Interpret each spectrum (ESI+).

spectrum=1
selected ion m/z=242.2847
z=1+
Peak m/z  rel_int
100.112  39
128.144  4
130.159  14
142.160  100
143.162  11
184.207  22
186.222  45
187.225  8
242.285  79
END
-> [M]+ of C16H36N: Tetrabutylammonium, CCCC[N+](CCCC)(CCCC)CCCC, or an isomer much like it. Class: Organonitrogen compounds. (p = 0.96). Retention 11.0 min.
Ranked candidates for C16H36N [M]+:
Tetrabutylammonium, CCCC[N+](CCCC)(CCCC)CCCC 48%
none of these 52%
Peak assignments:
100.112: C6H14N+
128.144: C8H18N+
130.159: C8H20N+
142.160: C9H20N+
184.207: C12H26N+
186.222: C12H28N+
242.285: C16H36N+ (precursor)

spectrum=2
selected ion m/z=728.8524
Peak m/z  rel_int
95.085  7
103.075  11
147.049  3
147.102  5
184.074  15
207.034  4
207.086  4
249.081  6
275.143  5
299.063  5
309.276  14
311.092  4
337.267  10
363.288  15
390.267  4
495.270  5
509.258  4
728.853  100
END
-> Not annotated. Retention 9.8 min.

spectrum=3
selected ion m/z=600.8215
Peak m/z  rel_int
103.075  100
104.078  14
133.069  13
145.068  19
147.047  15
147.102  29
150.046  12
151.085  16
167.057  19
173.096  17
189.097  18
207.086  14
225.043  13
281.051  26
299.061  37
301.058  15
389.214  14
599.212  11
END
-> No annotation. Retention 8.9 min.

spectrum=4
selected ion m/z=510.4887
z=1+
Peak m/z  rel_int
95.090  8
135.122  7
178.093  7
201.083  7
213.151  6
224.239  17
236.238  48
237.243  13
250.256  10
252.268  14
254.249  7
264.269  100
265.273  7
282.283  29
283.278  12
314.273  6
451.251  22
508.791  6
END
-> Lipid: Cer 32:1;O2 (C32H63NO3, [M+H]+). Sum composition; the individual chains are not resolved. Retention 10.6 min.
Peak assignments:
213.151: C12H21O3+
224.239: C15H30N+
236.238: C16H30N+
250.256: C17H32N+
252.268: C17H34N+
254.249: C16H32NO+
264.269: C18H34N+
314.273: C18H36NO3+

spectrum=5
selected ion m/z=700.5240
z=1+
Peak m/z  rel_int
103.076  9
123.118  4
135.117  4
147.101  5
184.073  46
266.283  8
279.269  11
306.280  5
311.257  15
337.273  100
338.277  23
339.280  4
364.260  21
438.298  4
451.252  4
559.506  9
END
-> The ion is C39H75NO7P+. (p = 1.00). Retention 8.8 min.
Peak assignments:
103.076: C5H11O2+
123.118: C9H15+
135.117: C10H15+
184.073: C5H15NO4P+
266.283: C18H36N+
279.269: C19H35O+
306.280: C20H36NO+
311.257: C19H35O3+
337.273: C21H37O3+
438.298: C21H45NO6P+
559.506: C37H67O3+

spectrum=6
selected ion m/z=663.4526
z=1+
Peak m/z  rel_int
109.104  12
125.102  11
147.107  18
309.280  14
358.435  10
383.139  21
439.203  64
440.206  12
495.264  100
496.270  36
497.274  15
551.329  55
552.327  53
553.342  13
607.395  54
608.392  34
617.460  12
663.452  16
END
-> Formula C42H63O4P, ion [M+H]+. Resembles Tris(2,4-di-tert-butylphenyl)phosphate (CC(C)(C)c1ccc(OP(=O)(Oc2ccc(C(C)(C)C)cc2C(C)(C)C)Oc2ccc(C(C)(C)C)cc2C(C)(C)C)c(C(C)(C)C)c1) but not peak for peak; possibly an isomer. Compound class: Organic acids and derivatives > Organic phosphoric acids and derivatives. Retention 10.7 min.
Peak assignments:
383.139: C22H24O4P+
439.203: C26H32O4P+
495.264: C30H40O4P+
551.329: C34H48O4P+
607.395: C38H56O4P+
663.452: C42H64O4P+ (precursor)

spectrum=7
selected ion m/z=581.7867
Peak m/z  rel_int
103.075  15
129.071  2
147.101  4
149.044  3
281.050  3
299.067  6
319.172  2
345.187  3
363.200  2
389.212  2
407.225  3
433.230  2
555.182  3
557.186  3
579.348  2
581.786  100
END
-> No annotation. Retention 9.0 min.

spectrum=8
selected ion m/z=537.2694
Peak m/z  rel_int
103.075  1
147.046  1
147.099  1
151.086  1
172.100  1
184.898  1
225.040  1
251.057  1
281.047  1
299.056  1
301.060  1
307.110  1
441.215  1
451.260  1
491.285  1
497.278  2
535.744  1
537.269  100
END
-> No confident match or formula. Retention 8.2 min.

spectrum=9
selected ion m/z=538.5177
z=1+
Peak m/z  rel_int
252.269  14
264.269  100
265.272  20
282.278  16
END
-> Lipid: Cer 18:1;O2/16:0 (C34H67NO3, [M+H]+). Double-bond positions are not determined. Retention 9.7 min.
Peak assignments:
252.269: C17H34N+
264.269: C18H34N+
282.278: C18H36NO+

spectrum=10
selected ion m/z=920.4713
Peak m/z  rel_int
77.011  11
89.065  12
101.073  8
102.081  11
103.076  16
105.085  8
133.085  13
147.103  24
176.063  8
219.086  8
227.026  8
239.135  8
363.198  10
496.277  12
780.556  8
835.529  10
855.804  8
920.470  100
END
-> No confident match or formula. Retention 8.7 min.

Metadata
Acquired on: maXis
Method: C18 reversed phase, positive mode, LC-MS/MS, maXis Impact
Run type: blank
Study: Swab background analysis of catchall buccal swabs
